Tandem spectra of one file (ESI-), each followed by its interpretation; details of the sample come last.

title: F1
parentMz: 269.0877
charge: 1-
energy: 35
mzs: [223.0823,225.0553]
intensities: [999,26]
label: ["C8H15O7- loss of CH2O2",null]
Annotation: The ion is C9H17O9-. (p = 0.95). tR 7.3 min.

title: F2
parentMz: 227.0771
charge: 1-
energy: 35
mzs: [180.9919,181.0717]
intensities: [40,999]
label: [null,"C6H13O6- loss of CH2O2"]
Annotation: The ion is C7H15O8-. (p = 0.97). tR 7.4 min.

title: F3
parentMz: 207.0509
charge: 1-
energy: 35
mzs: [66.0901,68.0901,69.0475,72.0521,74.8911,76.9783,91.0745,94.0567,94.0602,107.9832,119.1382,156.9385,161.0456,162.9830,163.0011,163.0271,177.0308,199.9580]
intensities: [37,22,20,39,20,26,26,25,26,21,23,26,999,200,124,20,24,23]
label: [null,null,null,null,null,null,null,null,null,null,null,null,"C6H9O5- loss of CH2O2",null,null,null,null,null]
Annotation: The ion is C7H11O7-. (p = 0.97). tR 7.4 min.

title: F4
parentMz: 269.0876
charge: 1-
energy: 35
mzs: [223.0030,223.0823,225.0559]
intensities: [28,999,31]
label: [null,"C8H15O7- loss of CH2O2",null]
Annotation: The ion is C9H17O9-. (p = 0.95). tR 8.3 min.

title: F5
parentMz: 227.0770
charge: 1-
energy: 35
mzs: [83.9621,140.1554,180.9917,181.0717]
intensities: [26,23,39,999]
label: [null,null,null,"C6H13O6- loss of CH2O2"]
Annotation: The ion is C7H15O8-. (p = 0.91). tR 8.4 min.

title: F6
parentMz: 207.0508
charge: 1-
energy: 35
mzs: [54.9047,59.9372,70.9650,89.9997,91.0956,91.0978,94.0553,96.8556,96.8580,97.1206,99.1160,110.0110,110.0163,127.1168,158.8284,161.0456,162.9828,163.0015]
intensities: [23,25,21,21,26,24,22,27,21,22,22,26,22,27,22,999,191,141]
label: [null,null,null,null,null,null,null,null,null,null,null,null,null,null,null,"C6H9O5- loss of CH2O2",null,null]
Annotation: The ion is C7H11O7-. (p = 0.96). tR 8.5 min.

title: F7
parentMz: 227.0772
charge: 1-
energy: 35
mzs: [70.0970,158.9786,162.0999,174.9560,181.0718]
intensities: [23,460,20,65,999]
label: [null,null,null,null,"C6H13O6- loss of CH2O2"]
Annotation: The ion is C7H15O8-. (p = 0.94). tR 10.5 min.

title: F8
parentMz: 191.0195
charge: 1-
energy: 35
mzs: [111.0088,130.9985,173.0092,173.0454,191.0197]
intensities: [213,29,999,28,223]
label: ["C5H3O3- loss of CH4O4",null,"C6H5O6- loss of H2O",null,"C6H7O7- (precursor)"]
Annotation: The ion is C6H7O7-. (p = 1.00). tR 15.5 min.

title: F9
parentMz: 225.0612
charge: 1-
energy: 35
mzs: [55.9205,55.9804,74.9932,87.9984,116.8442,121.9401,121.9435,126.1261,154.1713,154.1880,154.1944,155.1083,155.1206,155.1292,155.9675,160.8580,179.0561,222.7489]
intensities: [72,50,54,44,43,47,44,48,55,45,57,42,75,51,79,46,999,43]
label: [null,null,null,null,null,null,null,null,null,null,null,null,null,null,null,null,"C6H11O6- loss of CH2O2",null]
Annotation: The ion is C7H13O8-. (p = 0.95). tR 17.0 min.

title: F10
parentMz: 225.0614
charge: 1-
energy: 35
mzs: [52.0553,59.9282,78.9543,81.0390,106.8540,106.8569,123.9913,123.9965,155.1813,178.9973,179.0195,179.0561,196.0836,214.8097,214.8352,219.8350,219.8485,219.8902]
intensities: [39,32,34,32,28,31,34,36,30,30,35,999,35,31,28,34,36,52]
label: [null,null,null,null,null,null,null,null,null,null,null,"C6H11O6- loss of CH2O2",null,null,null,null,null,null]
Annotation: The ion is C7H13O8-. (p = 0.98). tR 18.0 min.

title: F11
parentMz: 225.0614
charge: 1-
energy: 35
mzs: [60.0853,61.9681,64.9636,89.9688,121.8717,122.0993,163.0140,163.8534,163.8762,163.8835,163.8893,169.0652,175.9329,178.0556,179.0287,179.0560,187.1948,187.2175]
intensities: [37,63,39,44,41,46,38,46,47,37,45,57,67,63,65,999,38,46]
label: [null,null,null,null,null,null,null,null,null,null,null,null,null,null,null,"C6H11O6- loss of CH2O2",null,null]
Annotation: The ion is C7H13O8-. (p = 0.97). tR 18.8 min.

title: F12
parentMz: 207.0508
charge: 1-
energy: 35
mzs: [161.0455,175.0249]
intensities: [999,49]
label: ["C6H9O5- loss of CH2O2","C6H7O6- loss of CH4O"]
Annotation: The ion is C7H11O7-. (p = 1.00). tR 19.3 min.

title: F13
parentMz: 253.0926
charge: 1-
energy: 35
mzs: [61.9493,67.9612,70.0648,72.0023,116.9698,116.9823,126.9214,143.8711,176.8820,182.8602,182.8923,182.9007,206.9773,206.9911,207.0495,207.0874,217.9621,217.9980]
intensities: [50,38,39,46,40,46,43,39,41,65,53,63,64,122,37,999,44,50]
label: [null,null,null,null,null,"C3HO5-",null,null,null,null,null,null,null,null,null,"C8H15O6- loss of CH2O2",null,null]
Annotation: The ion is C9H17O8-. (p = 0.94). tR 19.4 min.

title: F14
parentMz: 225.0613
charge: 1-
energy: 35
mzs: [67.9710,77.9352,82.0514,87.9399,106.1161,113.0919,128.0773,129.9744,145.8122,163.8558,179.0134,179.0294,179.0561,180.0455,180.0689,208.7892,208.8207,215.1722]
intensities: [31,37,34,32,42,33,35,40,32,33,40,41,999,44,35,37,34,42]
label: [null,null,null,null,null,null,null,null,null,null,null,null,"C6H11O6- loss of CH2O2",null,null,null,null,null]
Annotation: The ion is C7H13O8-. (p = 0.98). tR 19.8 min.

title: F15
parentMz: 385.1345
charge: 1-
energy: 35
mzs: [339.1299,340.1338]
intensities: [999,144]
label: ["C13H23O10- loss of CH2O2",null]
Annotation: The ion is C14H25O12-. Likely class: Organooxygen compounds. This ion alone may not settle the call. (p = 0.93). tR 21.4 min.

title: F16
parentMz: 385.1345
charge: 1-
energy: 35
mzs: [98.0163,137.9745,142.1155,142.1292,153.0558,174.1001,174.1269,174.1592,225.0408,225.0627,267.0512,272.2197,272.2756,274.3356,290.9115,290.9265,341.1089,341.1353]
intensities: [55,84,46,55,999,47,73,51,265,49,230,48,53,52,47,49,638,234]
label: [null,null,null,null,"C8H9O3-",null,null,null,null,null,"C12H11O7-",null,null,null,null,null,"C12H21O11- loss of C2H4O",null]
Annotation: The ion is C14H25O12-. Likely class: Organooxygen compounds. This ion alone may not settle the call. (p = 0.93). tR 21.5 min.

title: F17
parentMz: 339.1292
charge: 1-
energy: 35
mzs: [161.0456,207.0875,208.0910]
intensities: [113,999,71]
label: ["C6H9O5-","C8H15O6-",null]
Annotation: The ion is C13H23O10-. Likely class: Organooxygen compounds. (p = 0.94). tR 21.6 min.

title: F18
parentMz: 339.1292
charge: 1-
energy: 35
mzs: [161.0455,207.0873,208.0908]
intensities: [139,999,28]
label: ["C6H9O5-","C8H15O6-",null]
Annotation: The ion is C13H23O10-. Likely class: Organooxygen compounds. (p = 0.94). tR 22.2 min.

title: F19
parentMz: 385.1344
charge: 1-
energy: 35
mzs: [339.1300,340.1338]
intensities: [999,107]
label: ["C13H23O10- loss of CH2O2",null]
Annotation: The ion is C14H25O12-. Likely class: Organooxygen compounds. This ion alone may not settle the call. (p = 0.93). tR 22.3 min.

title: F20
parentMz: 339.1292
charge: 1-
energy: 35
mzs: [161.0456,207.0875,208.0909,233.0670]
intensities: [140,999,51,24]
label: ["C6H9O5-","C8H15O6-",null,null]
Annotation: The ion is C13H23O10-. Likely class: Organooxygen compounds. (p = 0.94). tR 22.4 min.

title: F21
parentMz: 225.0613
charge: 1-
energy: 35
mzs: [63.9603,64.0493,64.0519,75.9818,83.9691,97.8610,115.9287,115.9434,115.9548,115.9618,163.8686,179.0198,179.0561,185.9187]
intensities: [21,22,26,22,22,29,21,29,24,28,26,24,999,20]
label: [null,null,null,null,null,null,null,null,null,null,null,null,"C6H11O6- loss of CH2O2",null]
Annotation: The ion is C7H13O8-. (p = 0.96). tR 22.7 min.

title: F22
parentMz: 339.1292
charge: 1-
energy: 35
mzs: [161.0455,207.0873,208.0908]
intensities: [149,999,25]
label: ["C6H9O5-","C8H15O6-",null]
Annotation: The ion is C13H23O10-. Likely class: Organooxygen compounds. (p = 0.94). tR 23.3 min.

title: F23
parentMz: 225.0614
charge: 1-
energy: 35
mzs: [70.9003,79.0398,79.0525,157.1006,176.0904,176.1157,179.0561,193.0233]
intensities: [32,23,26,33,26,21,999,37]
label: [null,null,null,null,null,null,"C6H11O6- loss of CH2O2",null]
Annotation: The ion is C7H13O8-. (p = 0.96). tR 23.5 min.

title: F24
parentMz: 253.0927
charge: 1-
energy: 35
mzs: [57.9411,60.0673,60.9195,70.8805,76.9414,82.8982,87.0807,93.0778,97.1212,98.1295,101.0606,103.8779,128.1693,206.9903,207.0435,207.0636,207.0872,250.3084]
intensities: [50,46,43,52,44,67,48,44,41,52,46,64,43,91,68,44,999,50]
label: [null,null,null,null,null,null,"C5H11O-",null,null,null,"C5H9O2-",null,null,null,null,null,"C8H15O6- loss of CH2O2",null]
Annotation: The ion is C9H17O8-. (p = 0.94). tR 23.7 min.

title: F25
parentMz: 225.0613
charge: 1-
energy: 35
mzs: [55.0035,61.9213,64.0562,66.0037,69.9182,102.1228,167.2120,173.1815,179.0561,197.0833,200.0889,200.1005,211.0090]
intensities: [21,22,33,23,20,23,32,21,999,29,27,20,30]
label: [null,null,null,null,null,null,null,null,"C6H11O6- loss of CH2O2",null,null,null,null]
Annotation: The ion is C7H13O8-. (p = 0.97). tR 24.4 min.

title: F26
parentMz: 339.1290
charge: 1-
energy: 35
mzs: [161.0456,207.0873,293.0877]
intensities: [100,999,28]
label: ["C6H9O5-","C8H15O6-",null]
Annotation: The ion is C13H23O10-. Likely class: Organooxygen compounds. (p = 0.94). tR 24.4 min.

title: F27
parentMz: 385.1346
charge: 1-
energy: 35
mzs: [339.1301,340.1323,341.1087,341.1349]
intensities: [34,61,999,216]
label: [null,null,"C12H21O11- loss of C2H4O",null]
Annotation: The ion is C14H25O12-. Likely class: Organooxygen compounds. This ion alone may not settle the call. (p = 0.92). tR 24.5 min.

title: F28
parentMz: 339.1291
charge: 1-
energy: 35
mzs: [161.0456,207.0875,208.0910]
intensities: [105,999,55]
label: ["C6H9O5-","C8H15O6-",null]
Annotation: The ion is C13H23O10-. Likely class: Organooxygen compounds. (p = 0.94). tR 25.1 min.

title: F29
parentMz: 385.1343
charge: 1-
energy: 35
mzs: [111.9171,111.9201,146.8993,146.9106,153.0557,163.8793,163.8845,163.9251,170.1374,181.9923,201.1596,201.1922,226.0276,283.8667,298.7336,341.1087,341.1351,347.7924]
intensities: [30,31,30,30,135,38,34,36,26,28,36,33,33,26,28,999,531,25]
label: [null,null,null,null,"C8H9O3-",null,null,null,null,null,null,null,null,null,null,"C12H21O11- loss of C2H4O",null,null]
Annotation: The ion is C14H25O12-. Likely class: Organooxygen compounds. This ion alone may not settle the call. (p = 0.91). tR 25.1 min.

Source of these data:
Listed for the study as a whole: Petroselinum crispum, blank sample
Acquired on: LTQ-FT (Thermo Fisher Scientific)
Sample metadata: organism: Petroselinum crispum; cultivar: Paramount; tissue: shoot; treatment: cultivation shelf grown
Dataset: LC-MS analysis of parsley
